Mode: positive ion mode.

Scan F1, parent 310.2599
103.0761, 100.0 = C5H11O2+
59.0501, 31.6 = C3H7O+
131.1072, 16.0 = C7H15O2+ (C8H21NO3 lost)
87.0450, 12.5 = C4H7O2+
57.0707, 8.3 = C4H9+
209.1180, 8.2
175.1334, 5.0
237.1122, 4.6
101.0968, 3.1
119.0711, 3.0
75.0449, 2.5
163.1324, 2.2
104.0795, 2.2
91.9296, 2.1
Call: Ion C15H36NO5+, likely [M+NH4]+ of C15H32O5; structure open. Likely class: Organooxygen compounds. RT = 83 s.
Structure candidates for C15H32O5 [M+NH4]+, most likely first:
  CCCCOCCOCCOCOCCOCCCC (in silico) (0.19)
  not listed (0.81)

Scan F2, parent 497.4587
71.0865, 100.0 = C5H11+
57.0709, 82.4 = C4H9+
85.1020, 72.0 = C6H13+
129.0552, 50.9 = C6H9O3+
111.0448, 39.6 = C6H7O2+
147.0656, 38.5 = C6H11O4+
101.0604, 37.4 = C5H9O2+
297.2440, 18.9 = C18H33O3+
83.0500, 15.2 = C5H7O+
311.2588, 11.5 = C19H35O3+ (C12H26O lost)
91.9318, 9.5
99.1176, 9.4 = C7H15+
113.1331, 7.2 = C8H17+
87.0449, 3.9
73.0292, 3.8
55.0551, 3.6
86.1049, 3.1
97.1018, 2.8
Call: Composition C31H61O4+; not identified further. Likely class: Fatty Acyls. RT = 87 s

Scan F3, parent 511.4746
71.0865, 100.0 = C5H11+
57.0709, 74.4 = C4H9+
85.1020, 57.9 = C6H13+
129.0552, 42.1 = C6H9O3+
101.0605, 40.2 = C5H9O2+
111.0448, 36.2 = C6H7O2+
147.0657, 34.4 = C6H11O4+
311.2587, 23.8 = C19H35O3+
329.2696, 9.9 = C19H37O4+ (C13H26 lost)
55.0551, 7.7 = C4H7+
99.1177, 7.5 = C7H15+
83.0500, 7.1 = C5H7O+
89.0605, 4.8
127.1489, 4.5 = C9H19+
72.0898, 3.8
113.1333, 3.3
73.0293, 3.1
469.3286, 3.0
Call: Composition C32H63O4+; not identified further. Likely class: Fatty Acyls. RT = 87 s

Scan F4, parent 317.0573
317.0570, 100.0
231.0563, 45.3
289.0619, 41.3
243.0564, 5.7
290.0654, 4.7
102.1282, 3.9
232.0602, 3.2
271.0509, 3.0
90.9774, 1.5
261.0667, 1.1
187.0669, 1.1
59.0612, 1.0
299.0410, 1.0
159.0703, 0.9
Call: Unassigned. RT = 90 s

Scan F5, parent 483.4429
71.0864, 100.0 = C5H11+
57.0708, 83.0 = C4H9+
85.1021, 68.9 = C6H13+
101.0605, 53.2 = C5H9O2+
129.0551, 50.5 = C6H9O3+
111.0449, 46.7 = C6H7O2+
147.0655, 35.7 = C6H11O4+
297.2443, 25.6 = C18H33O3+ (C12H26O lost)
89.0604, 18.7
91.9300, 10.6
83.0499, 8.2 = C5H7O+
59.0613, 8.1
99.1176, 7.4 = C7H15+
113.1329, 5.3 = C8H17+
477.4264, 4.9
133.0853, 4.8
Call: Ion C30H59O4+, likely [M+H]+ of C30H58O4; structure open. Likely class: Fatty Acyls. RT = 90 s.
Structure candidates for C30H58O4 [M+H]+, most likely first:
  bis(10-methylundecyl) hexanedioate, CC(C)CCCCCCCCCOC(=O)CCCCC(=O)OCCCCCCCCCC(C)C (0.24)
  didodecyl hexanedioate, CCCCCCCCCCCCOC(=O)CCCCC(=O)OCCCCCCCCCCCC (0.09)
  bis(2-ethyldecyl) hexanedioate, CCCCCCCCC(CC)COC(=O)CCCCC(=O)OCC(CC)CCCCCCCC (0.05)
  bis(2-butyloctyl) hexanedioate, CCCCCCC(CCCC)COC(=O)CCCCC(=O)OCC(CCCC)CCCCCC (0.04)
  not listed (0.58)

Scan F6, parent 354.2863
103.0761, 100.0 = C5H11O2+
59.0501, 22.0 = C3H7O+
87.0449, 11.4 = C4H7O2+
175.1334, 6.1 = C9H19O3+ (C8H21NO3 lost)
104.0794, 3.7
101.0969, 3.6
119.0709, 3.6
163.1334, 3.0
89.0605, 2.8
Call: Ion C17H40NO6+, likely [M+NH4]+ of C17H36O6; structure open. Likely class: Organooxygen compounds. RT = 92 s.
Structure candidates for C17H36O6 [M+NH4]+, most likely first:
  CCCCOCCOCCOCOCCOCCOCCCC (0.42)
  not listed (0.58)

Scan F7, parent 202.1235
202.1232, 100.0 = C13H16NO+ precursor
174.0918, 39.7 = C11H12NO+ (C2H4 lost)
175.0953, 3.6
71.0500, 2.8 = C4H7O+ (C9H9N lost)
119.0708, 1.5
101.0604, 1.3
173.0839, 1.2
83.0500, 0.9
82.9901, 0.9
145.0886, 0.9
Call: Composition C13H16NO+; not identified further. RT = 94 s

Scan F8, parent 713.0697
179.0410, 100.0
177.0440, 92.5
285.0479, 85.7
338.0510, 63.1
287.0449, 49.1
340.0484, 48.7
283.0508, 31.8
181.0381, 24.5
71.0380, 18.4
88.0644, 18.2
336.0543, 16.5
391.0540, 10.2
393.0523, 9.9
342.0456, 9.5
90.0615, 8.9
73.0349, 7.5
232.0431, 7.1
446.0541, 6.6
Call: Unassigned. RT = 94 s

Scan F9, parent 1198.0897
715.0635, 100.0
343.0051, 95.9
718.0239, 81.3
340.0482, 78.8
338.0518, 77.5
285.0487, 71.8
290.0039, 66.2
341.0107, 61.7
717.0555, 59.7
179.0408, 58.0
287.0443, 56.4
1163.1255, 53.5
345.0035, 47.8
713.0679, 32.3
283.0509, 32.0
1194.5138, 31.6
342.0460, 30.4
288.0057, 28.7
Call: Unassigned. RT = 95 s

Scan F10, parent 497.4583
71.0864, 100.0 = C5H11+
57.0709, 86.4 = C4H9+
85.1020, 74.2 = C6H13+
111.0448, 48.1 = C6H7O2+
129.0553, 40.7 = C6H9O3+
101.0607, 36.9 = C5H9O2+
147.0654, 36.4 = C6H11O4+
99.1172, 12.9 = C7H15+
311.2591, 12.8 = C19H35O3+ (C12H26O lost)
55.0553, 9.9 = C4H7+
297.2465, 6.5 = C18H33O3+
91.9301, 5.0
83.0500, 4.9 = C5H7O+
113.1331, 4.4 = C8H17+
86.1051, 3.8
315.2551, 3.6
151.1158, 2.9
80.9481, 2.7
Call: Composition C31H61O4+; not identified further. Likely class: Fatty Acyls. RT = 96 s

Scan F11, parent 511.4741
71.0865, 100.0 = C5H11+
57.0709, 85.4 = C4H9+
85.1021, 59.3 = C6H13+
129.0552, 41.5 = C6H9O3+
101.0604, 40.2 = C5H9O2+
147.0657, 33.5 = C6H11O4+
111.0448, 29.3 = C6H7O2+
311.2589, 23.8 = C19H35O3+
91.9289, 14.9
138.9068, 9.9
55.0551, 6.1 = C4H7+
83.0501, 5.1 = C5H7O+
329.2704, 4.4 = C19H37O4+ (C13H26 lost)
99.1175, 4.0 = C7H15+
127.1496, 3.6
312.2628, 3.4
89.0602, 3.0
198.0625, 2.9
Call: Composition C32H63O4+; not identified further. Likely class: Fatty Acyls. RT = 97 s

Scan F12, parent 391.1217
391.1222, 100.0 = C14H24NaO11+ precursor
149.0239, 54.4 = C8H5O3+
167.0344, 7.0 = C8H7O4+
71.0865, 6.7 = C5H11+
57.0709, 3.9 = C4H9+
102.1286, 2.7
145.0476, 2.3 = C4H10NaO4+
150.0275, 1.5
Call: Ion C14H24NaO11+, likely [M+Na]+ of C14H24O11; structure open. Another ion of the same compound would help confirm this. RT = 97 s

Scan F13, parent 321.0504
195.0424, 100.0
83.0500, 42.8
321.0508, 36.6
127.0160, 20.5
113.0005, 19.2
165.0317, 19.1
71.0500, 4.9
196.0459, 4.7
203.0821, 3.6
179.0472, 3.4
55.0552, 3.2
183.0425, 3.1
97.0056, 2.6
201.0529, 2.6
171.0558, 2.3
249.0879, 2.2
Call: Unassigned. RT = 97 s

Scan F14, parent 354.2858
103.0761, 100.0 = C5H11O2+
59.0501, 20.1 = C3H7O+
87.0449, 10.0 = C4H7O2+
313.0221, 7.7
175.1335, 6.5 = C9H19O3+ (C8H21NO3 lost)
104.0794, 4.0
119.0710, 3.5
163.1333, 3.2
101.0969, 2.7
80.9488, 2.6
90.9775, 2.4
89.0605, 2.4
82.9458, 2.2
354.2859, 2.2 = C17H40NO6+ precursor
Call: Ion C17H40NO6+, likely [M+NH4]+ of C17H36O6; structure open. Likely class: Organooxygen compounds. RT = 101 s.
Structure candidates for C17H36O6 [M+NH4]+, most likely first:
  CCCCOCCOCCOCOCCOCCOCCCC (0.42)
  not listed (0.58)

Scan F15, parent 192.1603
192.1600, 100.0 = C9H22NO3+ precursor
174.1494, 91.4 = C9H20NO2+ (H2O lost)
98.0972, 43.3 = C6H12N+ (C3H10O3 lost)
156.1388, 25.4 = C9H18NO+ (2 H2O lost)
116.1076, 15.4 = C6H14NO+ (C3H8O2 lost)
59.0501, 9.8 = C3H7O+ (C6H15NO2 lost)
175.1528, 6.5
62.9827, 4.9
114.0920, 4.1 = C6H12NO+ (C3H10O2 lost)
81.0708, 3.3 = C6H9+ (C3H13NO3 lost)
149.0238, 2.9
138.1281, 2.8 = C9H16N+ (3 H2O lost)
70.0659, 2.5
69.0708, 2.3
96.0816, 2.1 = C6H10N+ (C3H12O3 lost)
157.1423, 1.9
Call: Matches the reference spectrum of Triisopropanolamine. Formula C9H21NO3, ion [M+H]+, structure CC(O)CN(CC(C)O)CC(C)O. No standard was run, so an isomer is possible. RT = 106 s

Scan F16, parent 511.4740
71.0865, 100.0 = C5H11+
57.0709, 78.4 = C4H9+
85.1021, 67.3 = C6H13+
129.0554, 44.9 = C6H9O3+
101.0606, 39.4 = C5H9O2+
111.0447, 32.8 = C6H7O2+
311.2589, 32.2 = C19H35O3+
147.0656, 29.5 = C6H11O4+
395.1022, 24.8
331.1314, 18.0
451.1646, 17.1
83.0499, 16.1 = C5H7O+
165.0317, 12.2
175.0159, 10.7
99.1174, 10.4 = C7H15+
377.0940, 10.1
135.0036, 9.3
117.0106, 5.7
Call: Composition C32H63O4+; not identified further. Likely class: Fatty Acyls. RT = 106 s

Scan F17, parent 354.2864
103.0761, 100.0 = C5H11O2+
59.0502, 21.6 = C3H7O+
87.0449, 10.4 = C4H7O2+
175.1335, 6.5 = C9H19O3+ (C8H21NO3 lost)
104.0794, 4.0
119.0710, 3.9
101.0969, 3.5
163.1333, 3.1
89.0606, 2.4
354.2864, 2.0 = C17H40NO6+ precursor
Call: Ion C17H40NO6+, likely [M+NH4]+ of C17H36O6; structure open. Likely class: Organooxygen compounds. RT = 110 s.
Structure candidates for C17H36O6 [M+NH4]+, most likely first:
  CCCCOCCOCCOCOCCOCCOCCCC (0.42)
  not listed (0.58)

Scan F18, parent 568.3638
184.0741, 100.0
104.1078, 50.7 = C5H14NO+
86.0973, 23.3 = C5H12N+
518.3265, 21.3 = C26H49NO7P+ (CH6O2 lost)
550.3522, 11.9 = C27H53NO8P+ (H2O lost)
536.3379, 10.7 = C26H51NO8P+ (CH4O lost)
125.0004, 8.9 = C2H6O4P+
60.0818, 4.1 = C3H10N+
59.0613, 3.8
519.3320, 3.5
185.0774, 3.4
568.3627, 2.7 = C27H55NO9P+ precursor
102.0921, 2.4
537.3409, 2.2
91.9309, 2.2
551.3554, 2.1
Call: Ion C27H55NO9P+, likely [M+H]+ of C27H54NO9P; structure open. Likely class: Glycerophospholipids. RT = 111 s.
Structure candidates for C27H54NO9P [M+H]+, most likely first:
  COC(=O)CCCCCCCCCCCCCCCCC(=O)OCC(O)COP(=O)([O-])OCC[N+](C)(C)C (in silico) (0.14)
  not listed (0.86)

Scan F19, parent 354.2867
103.0761, 100.0 = C5H11O2+
59.0501, 22.5 = C3H7O+
87.0449, 12.0 = C4H7O2+
175.1334, 6.2 = C9H19O3+ (C8H21NO3 lost)
104.0794, 4.0
101.0969, 3.5
119.0707, 3.2
163.1334, 3.1
89.0605, 2.4
354.2852, 2.0 = C17H40NO6+ precursor
Call: Ion C17H40NO6+, likely [M+NH4]+ of C17H36O6; structure open. Likely class: Organooxygen compounds. RT = 119 s.
Structure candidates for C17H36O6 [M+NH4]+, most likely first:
  CCCCOCCOCCOCOCCOCCOCCCC (0.42)
  not listed (0.58)

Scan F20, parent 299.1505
135.0810, 100.0 = C9H11O+ (C6H12O5 lost)
69.0344, 90.1 = C4H5O+
107.0863, 69.0 = C8H11+ (C7H12O6 lost)
129.0552, 40.2 = C6H9O3+ (C9H14O3 lost)
83.0501, 30.6 = C5H7O+
111.0448, 26.3 = C6H7O2+ (C9H16O4 lost)
85.0293, 26.2 = C4H5O2+
147.0657, 20.7 = C6H11O4+ (C9H12O2 lost)
165.0763, 15.5 = C6H13O5+ (C9H10O lost)
103.0397, 8.9 = C4H7O3+ (C11H16O3 lost)
87.0449, 7.5 = C4H7O2+
61.0294, 7.2 = C2H5O2+
119.0862, 7.1 = C9H11+ (C6H12O6 lost)
99.0449, 6.8 = C5H7O2+
136.0845, 6.3
71.0501, 5.5 = C4H7O+
59.0614, 4.7
81.0344, 4.2 = C5H5O+
Call: Ion C15H23O6+, likely [M+H]+ of C15H22O6; structure open. RT = 119 s.
Structure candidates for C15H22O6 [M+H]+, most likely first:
  Cc1ccc(C2OCC(O)C(C(O)C(O)CO)O2)cc1C (0.14)
  Cc1ccc(C2OC(CO)C(O)C(C(O)CO)O2)cc1C (0.11)
  Cc1ccc(C2OCC(O)C(C(O)C(O)CO)O2)c(C)c1 (0.05)
  not listed (0.70)

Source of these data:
Source: Homo sapiens
MS platform: Q-Exactive
Preparation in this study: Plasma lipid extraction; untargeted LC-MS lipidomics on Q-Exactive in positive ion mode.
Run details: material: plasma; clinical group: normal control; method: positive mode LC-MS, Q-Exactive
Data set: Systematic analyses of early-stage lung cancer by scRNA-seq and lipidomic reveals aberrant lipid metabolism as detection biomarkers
